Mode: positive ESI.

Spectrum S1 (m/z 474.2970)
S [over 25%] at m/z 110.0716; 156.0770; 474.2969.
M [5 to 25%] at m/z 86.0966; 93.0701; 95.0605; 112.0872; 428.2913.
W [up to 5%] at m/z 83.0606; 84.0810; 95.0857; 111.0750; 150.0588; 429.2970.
Composition C26H40N3O5+; not identified further. RT = 205 s.
Fragment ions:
  474.2969 = C26H40N3O5+ (precursor)
  428.2913 = C25H38N3O3+ loss of CH2O2
  156.0770 = C6H10N3O2+
  112.0872 = C5H10N3+
  110.0716 = C5H8N3+
  95.0857 = C7H11+
  95.0605 = C5H7N2+
  93.0701 = C7H9+
  86.0966 = C5H12N+
  84.0810 = C5H10N+
  83.0606 = C4H7N2+

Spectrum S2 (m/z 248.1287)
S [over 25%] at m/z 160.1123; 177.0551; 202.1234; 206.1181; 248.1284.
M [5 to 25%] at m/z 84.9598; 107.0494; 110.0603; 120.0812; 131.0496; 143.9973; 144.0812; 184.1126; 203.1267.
Likely formula C14H17NO3 ([M+H]+, ion C14H18NO3+). Likely class: Carboxylic acids and derivatives. RT = 206 s.
Structure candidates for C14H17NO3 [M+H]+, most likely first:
  2-(4-oxopent-2-en-2-ylamino)-3-phenylpropanoic acid, CC(=O)C=C(C)NC(Cc1ccccc1)C(=O)O, p=0.44
  other, p=0.56
Fragment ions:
  248.1284 = C14H18NO3+ (precursor)
  206.1181 = C12H16NO2+ loss of C2H2O
  202.1234 = C13H16NO+ loss of CH2O2
  184.1126 = C13H14N+ loss of CH2O2 + H2O
  177.0551 = C10H9O3+ loss of C4H9N
  160.1123 = C11H14N+ loss of C3H4O3
  144.0812 = C10H10N+
  131.0496 = C9H7O+
  120.0812 = C8H10N+
  110.0603 = C6H8NO+
  107.0494 = C7H7O+

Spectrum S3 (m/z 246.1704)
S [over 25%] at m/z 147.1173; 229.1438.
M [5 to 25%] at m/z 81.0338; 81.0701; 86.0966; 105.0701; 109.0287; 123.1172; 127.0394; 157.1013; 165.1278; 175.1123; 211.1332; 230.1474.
Composition C12H24NO4+; not identified further. RT = 209 s.
Fragment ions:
  229.1438 = C12H21O4+ loss of NH3
  211.1332 = C12H19O3+ loss of H2O + NH3
  175.1123 = C12H15O+ loss of H9NO3
  165.1278 = C11H17O+ loss of CH7NO3
  157.1013 = C12H13+ loss of H11NO4
  147.1173 = C11H15+ loss of CH9NO4
  127.0394 = C6H7O3+
  123.1172 = C9H15+
  109.0287 = C6H5O2+
  105.0701 = C8H9+
  81.0701 = C6H9+
  81.0338 = C5H5O+

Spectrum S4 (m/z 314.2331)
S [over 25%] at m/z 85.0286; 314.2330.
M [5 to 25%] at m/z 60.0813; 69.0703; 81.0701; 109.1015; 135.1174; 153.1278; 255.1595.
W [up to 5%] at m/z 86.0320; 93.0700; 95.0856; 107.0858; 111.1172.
Fragments are those of a acylcarnitine. Mass fits CAR 10:1, C17H31NO4, as [M+H]+. RT = 212 s.
Fragment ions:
  314.2330 = C17H32NO4+ (precursor)
  255.1595 = C14H23O4+ loss of C3H9N
  153.1278 = C10H17O+
  135.1174 = C10H15+
  111.1172 = C8H15+
  109.1015 = C8H13+
  95.0856 = C7H11+
  85.0286 = C4H5O2+
  81.0701 = C6H9+
  69.0703 = C5H9+
  60.0813 = C3H10N+

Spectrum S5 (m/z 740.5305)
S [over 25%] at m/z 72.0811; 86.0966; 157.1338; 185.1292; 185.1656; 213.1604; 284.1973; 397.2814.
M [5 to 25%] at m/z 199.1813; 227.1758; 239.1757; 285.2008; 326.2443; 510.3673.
Likely formula C37H69N7O8 ([M+H]+, ion C37H70N7O8+). Likely class: Carboxylic acids and derivatives. RT = 212 s.
Fragment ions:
  510.3673 = C26H48N5O5+
  326.2443 = C17H32N3O3+
  284.1973 = C14H26N3O3+
  239.1757 = C13H23N2O2+
  227.1758 = C12H23N2O2+
  213.1604 = C11H21N2O2+
  199.1813 = C11H23N2O+
  185.1656 = C10H21N2O+
  185.1292 = C9H17N2O2+
  157.1338 = C8H17N2O+
  86.0966 = C5H12N+
  72.0811 = C4H10N+

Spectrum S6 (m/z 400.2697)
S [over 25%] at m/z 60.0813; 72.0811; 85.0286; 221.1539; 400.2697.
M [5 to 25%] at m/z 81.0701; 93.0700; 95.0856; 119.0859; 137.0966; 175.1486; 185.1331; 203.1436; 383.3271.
acylcarnitine; CAR 14:2;O2; C21H37NO6; [M+H]+. RT = 214 s.
Fragment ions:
  400.2697 = C21H38NO6+ (precursor)
  221.1539 = C14H21O2+
  203.1436 = C14H19O+
  185.1331 = C14H17+
  175.1486 = C13H19+
  137.0966 = C9H13O+
  119.0859 = C9H11+
  95.0856 = C7H11+
  93.0700 = C7H9+
  85.0286 = C4H5O2+
  81.0701 = C6H9+
  72.0811 = C4H10N+
  60.0813 = C3H10N+

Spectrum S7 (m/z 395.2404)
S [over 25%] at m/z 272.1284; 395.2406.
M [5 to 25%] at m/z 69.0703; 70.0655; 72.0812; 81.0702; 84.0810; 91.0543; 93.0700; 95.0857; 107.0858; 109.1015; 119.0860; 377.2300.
Formula only (level 4): C18H30N6O4, [M+H]+. RT = 214 s.
Fragment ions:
  395.2406 = C18H31N6O4+ (precursor)
  377.2300 = C18H29N6O3+ loss of H2O
  119.0860 = C9H11+
  109.1015 = C8H13+
  107.0858 = C8H11+
  95.0857 = C7H11+
  93.0700 = C7H9+
  91.0543 = C7H7+
  84.0810 = C5H10N+
  81.0702 = C6H9+
  72.0812 = C4H10N+
  70.0655 = C4H8N+
  69.0703 = C5H9+

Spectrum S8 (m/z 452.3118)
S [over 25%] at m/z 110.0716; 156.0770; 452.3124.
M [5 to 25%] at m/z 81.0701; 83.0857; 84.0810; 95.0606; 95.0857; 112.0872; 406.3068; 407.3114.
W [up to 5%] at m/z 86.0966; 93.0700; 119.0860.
Likely formula C24H41N3O5 ([M+H]+, ion C24H42N3O5+). Likely class: Carboxylic acids and derivatives. RT = 215 s.
Structure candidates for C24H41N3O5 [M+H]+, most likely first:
  O=C(O)CCCCCCCCCCCCCCCCC(=O)NC(Cc1cnc[nH]1)C(=O)O (in silico), p=0.09
  O=C(CCCCCCCC1OC1CCCCCCCCO)NC(Cc1cnc[nH]1)C(=O)O (in silico), p=0.05
  other, p=0.86
Fragment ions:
  452.3124 = C24H42N3O5+ (precursor)
  406.3068 = C23H40N3O3+ loss of CH2O2
  156.0770 = C6H10N3O2+
  119.0860 = C9H11+
  112.0872 = C5H10N3+
  110.0716 = C5H8N3+
  95.0857 = C7H11+
  95.0606 = C5H7N2+
  93.0700 = C7H9+
  86.0966 = C5H12N+
  84.0810 = C5H10N+
  83.0857 = C6H11+
  81.0701 = C6H9+

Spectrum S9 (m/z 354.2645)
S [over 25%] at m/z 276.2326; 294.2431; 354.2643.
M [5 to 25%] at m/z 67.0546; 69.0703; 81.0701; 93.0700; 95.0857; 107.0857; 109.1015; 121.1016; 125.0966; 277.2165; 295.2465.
Composition C20H36NO4+; not identified further. RT = 216 s.
Fragment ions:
  354.2643 = C20H36NO4+ (precursor)
  294.2431 = C18H32NO2+ loss of C2H4O2
  277.2165 = C18H29O2+ loss of C2H7NO2
  276.2326 = C18H30NO+ loss of C2H6O3
  125.0966 = C8H13O+
  121.1016 = C9H13+
  109.1015 = C8H13+
  107.0857 = C8H11+
  95.0857 = C7H11+
  93.0700 = C7H9+
  81.0701 = C6H9+
  69.0703 = C5H9+
  67.0546 = C5H7+

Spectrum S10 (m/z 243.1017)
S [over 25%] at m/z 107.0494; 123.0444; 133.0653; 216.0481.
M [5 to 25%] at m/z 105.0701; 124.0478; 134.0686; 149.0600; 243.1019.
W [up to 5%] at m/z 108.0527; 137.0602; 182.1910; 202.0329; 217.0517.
Equol, C15H14O3, [M+H]+, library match (level 2). SMILES Oc1ccc(C2COc3cc(O)ccc3C2)cc1. Compound class: Isoflavonoids. RT = 217 s.
Fragment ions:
  243.1019 = C15H15O3+ (precursor)
  149.0600 = C9H9O2+ from *C1COc2cc(O)ccc2C1
  137.0602 = C8H9O2+
  133.0653 = C9H9O+
  123.0444 = C7H7O2+
  107.0494 = C7H7O+ hydroxybenzyl
  105.0701 = C8H9+

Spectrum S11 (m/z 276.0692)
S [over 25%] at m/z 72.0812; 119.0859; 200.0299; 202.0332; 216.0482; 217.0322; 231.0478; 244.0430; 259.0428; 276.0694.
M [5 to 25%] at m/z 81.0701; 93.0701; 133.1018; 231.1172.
Composition C14H14NO3S+; not identified further. RT = 218 s.
Fragment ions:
  276.0694 = C14H14NO3S+ (precursor)
  259.0428 = C14H11O3S+ loss of NH3
  244.0430 = C13H10NO2S+ loss of CH4O
  231.0478 = C13H11O2S+ loss of CH3NO
  217.0322 = C12H9O2S+ loss of C2H5NO
  216.0482 = C12H10NOS+ loss of C2H4O2
  202.0332 = C11H8NOS+ loss of C3H6O2
  200.0299 = C12H8OS+•
  119.0859 = C9H11+
  93.0701 = C7H9+
  81.0701 = C6H9+

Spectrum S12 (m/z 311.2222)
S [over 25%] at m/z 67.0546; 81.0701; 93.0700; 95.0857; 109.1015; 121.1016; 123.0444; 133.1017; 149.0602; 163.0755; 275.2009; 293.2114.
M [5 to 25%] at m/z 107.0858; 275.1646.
Composition C18H31O4+; not identified further. Likely class: Fatty Acyls. RT = 219 s.
Fragment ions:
  293.2114 = C18H29O3+ loss of H2O
  275.2009 = C18H27O2+ loss of 2 H2O
  163.0755 = C10H11O2+
  149.0602 = C9H9O2+
  133.1017 = C10H13+
  123.0444 = C7H7O2+
  121.1016 = C9H13+
  109.1015 = C8H13+
  107.0858 = C8H11+
  95.0857 = C7H11+
  93.0700 = C7H9+
  81.0701 = C6H9+
  67.0546 = C5H7+

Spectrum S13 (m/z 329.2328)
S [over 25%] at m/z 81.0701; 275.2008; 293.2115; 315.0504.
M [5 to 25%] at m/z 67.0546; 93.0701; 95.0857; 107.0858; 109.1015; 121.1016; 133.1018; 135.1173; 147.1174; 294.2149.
Composition C18H33O5+; not identified further. Likely class: Fatty Acyls. RT = 219 s.
Fragment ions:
  293.2115 = C18H29O3+ loss of 2 H2O
  275.2008 = C18H27O2+ loss of 3 H2O
  147.1174 = C11H15+
  135.1173 = C10H15+
  133.1018 = C10H13+
  121.1016 = C9H13+
  109.1015 = C8H13+
  107.0858 = C8H11+
  95.0857 = C7H11+
  93.0701 = C7H9+
  81.0701 = C6H9+
  67.0546 = C5H7+

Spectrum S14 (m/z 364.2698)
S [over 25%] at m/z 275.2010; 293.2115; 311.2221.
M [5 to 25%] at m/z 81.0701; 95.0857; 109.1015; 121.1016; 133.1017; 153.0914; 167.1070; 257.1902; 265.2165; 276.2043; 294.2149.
Likely formula C18H34O6 ([M+NH4]+, ion C18H38NO6+). Likely class: Fatty Acyls. RT = 220 s.
Structure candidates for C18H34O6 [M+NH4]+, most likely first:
  Phloionic acid, O=C(O)CCCCCCCC(O)C(O)CCCCCCCC(=O)O, p=0.46
  other, p=0.54
Fragment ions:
  311.2221 = C18H31O4+ loss of 2 H2O + NH3
  293.2115 = C18H29O3+ loss of H9NO3
  275.2010 = C18H27O2+ loss of H11NO4
  265.2165 = C17H29O2+ loss of CH9NO4
  167.1070 = C10H15O2+
  153.0914 = C9H13O2+
  133.1017 = C10H13+
  121.1016 = C9H13+
  109.1015 = C8H13+
  95.0857 = C7H11+
  81.0701 = C6H9+

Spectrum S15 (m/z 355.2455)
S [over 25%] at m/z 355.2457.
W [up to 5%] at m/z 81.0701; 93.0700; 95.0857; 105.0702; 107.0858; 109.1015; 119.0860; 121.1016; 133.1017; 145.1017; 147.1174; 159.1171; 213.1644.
Likely formula C18H36O5 ([M+Na]+, ion C18H36NaO5+). Likely class: Fatty Acyls. This ion alone may not settle the call. RT = 221 s.
Fragment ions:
  355.2457 = C18H36NaO5+ (precursor)
  213.1644 = C16H21+
  159.1171 = C12H15+
  147.1174 = C11H15+
  145.1017 = C11H13+
  133.1017 = C10H13+
  121.1016 = C9H13+
  119.0860 = C9H11+
  109.1015 = C8H13+
  107.0858 = C8H11+
  105.0702 = C8H9+
  95.0857 = C7H11+
  93.0700 = C7H9+
  81.0701 = C6H9+

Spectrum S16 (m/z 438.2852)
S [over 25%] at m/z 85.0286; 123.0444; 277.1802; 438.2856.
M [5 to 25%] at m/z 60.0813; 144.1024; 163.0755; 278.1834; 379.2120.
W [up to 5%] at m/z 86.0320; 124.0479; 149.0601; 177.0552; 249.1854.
acylcarnitine; CAR 17:4;O2; C24H39NO6; [M+H]+. RT = 222 s.
Fragment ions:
  438.2856 = C24H40NO6+ (precursor)
  379.2120 = C21H31O6+ loss of C3H9N
  277.1802 = C17H25O3+
  249.1854 = C16H25O2+
  163.0755 = C10H11O2+
  144.1024 = C7H14NO2+
  123.0444 = C7H7O2+
  85.0286 = C4H5O2+
  60.0813 = C3H10N+

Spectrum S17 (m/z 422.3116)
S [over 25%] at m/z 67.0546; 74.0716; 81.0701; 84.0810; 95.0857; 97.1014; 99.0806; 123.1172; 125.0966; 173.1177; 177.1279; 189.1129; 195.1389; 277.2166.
Composition C21H44NO7+; not identified further. Likely class: Fatty Acyls. RT = 222 s.
Fragment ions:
  277.2166 = C18H29O2+
  195.1389 = C12H19O2+
  189.1129 = C9H17O4+
  177.1279 = C12H17O+
  173.1177 = C9H17O3+
  125.0966 = C8H13O+
  123.1172 = C9H15+
  99.0806 = C6H11O+
  97.1014 = C7H13+
  95.0857 = C7H11+
  81.0701 = C6H9+
  67.0546 = C5H7+

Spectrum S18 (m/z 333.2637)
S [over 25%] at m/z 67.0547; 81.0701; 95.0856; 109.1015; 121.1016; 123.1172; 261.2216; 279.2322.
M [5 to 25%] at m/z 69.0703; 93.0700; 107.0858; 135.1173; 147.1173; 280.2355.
Likely formula C18H36O5 ([M+H]+, ion C18H37O5+). Likely class: Fatty Acyls. RT = 222 s.
Structure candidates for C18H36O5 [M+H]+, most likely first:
  CCCCCC(O)C(O)CC(O)CCCCCCCCC(=O)O (in silico), p=0.05
  9,10,13-trihydroxystearic acid, CCCCCC(O)CCC(O)C(O)CCCCCCCC(=O)O, p=0.04
  9,12,13-trihydroxyoctadecanoic acid, CCCCCC(O)C(O)CCC(O)CCCCCCCC(=O)O (in silico), p=0.03
  other, p=0.88
Fragment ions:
  279.2322 = C18H31O2+ loss of 3 H2O
  261.2216 = C18H29O+ loss of H8O4
  147.1173 = C11H15+
  135.1173 = C10H15+
  123.1172 = C9H15+
  121.1016 = C9H13+
  109.1015 = C8H13+
  107.0858 = C8H11+
  95.0856 = C7H11+
  93.0700 = C7H9+
  81.0701 = C6H9+
  69.0703 = C5H9+
  67.0547 = C5H7+

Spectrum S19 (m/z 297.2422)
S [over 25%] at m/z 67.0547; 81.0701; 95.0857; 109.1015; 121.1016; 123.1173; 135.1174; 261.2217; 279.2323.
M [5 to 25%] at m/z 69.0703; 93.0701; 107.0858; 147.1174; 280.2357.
Composition C18H33O3+; not identified further. RT = 223 s.
Fragment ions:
  279.2323 = C18H31O2+ loss of H2O
  261.2217 = C18H29O+ loss of 2 H2O
  147.1174 = C11H15+
  135.1174 = C10H15+
  123.1173 = C9H15+
  121.1016 = C9H13+
  109.1015 = C8H13+
  107.0858 = C8H11+
  95.0857 = C7H11+
  93.0701 = C7H9+
  81.0701 = C6H9+
  69.0703 = C5H9+
  67.0547 = C5H7+

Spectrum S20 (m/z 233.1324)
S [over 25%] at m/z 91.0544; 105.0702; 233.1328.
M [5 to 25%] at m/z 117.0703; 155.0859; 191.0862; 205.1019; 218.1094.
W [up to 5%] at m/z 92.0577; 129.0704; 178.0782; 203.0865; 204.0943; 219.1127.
Composition C18H17+; not identified further. RT = 224 s.
Fragment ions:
  233.1328 = C18H17+ (precursor)
  218.1094 = C17H14+•
  205.1019 = C16H13+ loss of C2H4
  203.0865 = C16H11+ loss of C2H6
  191.0862 = C15H11+ loss of C3H6
  155.0859 = C12H11+ loss of C6H6
  129.0704 = C10H9+
  117.0703 = C9H9+
  105.0702 = C8H9+
  91.0544 = C7H7+

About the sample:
Species: Mus musculus
Instrument: Q-Exactive
Material: feces
Genotype: Apoe knockout
Dataset: ApoEKO IHC mousegut
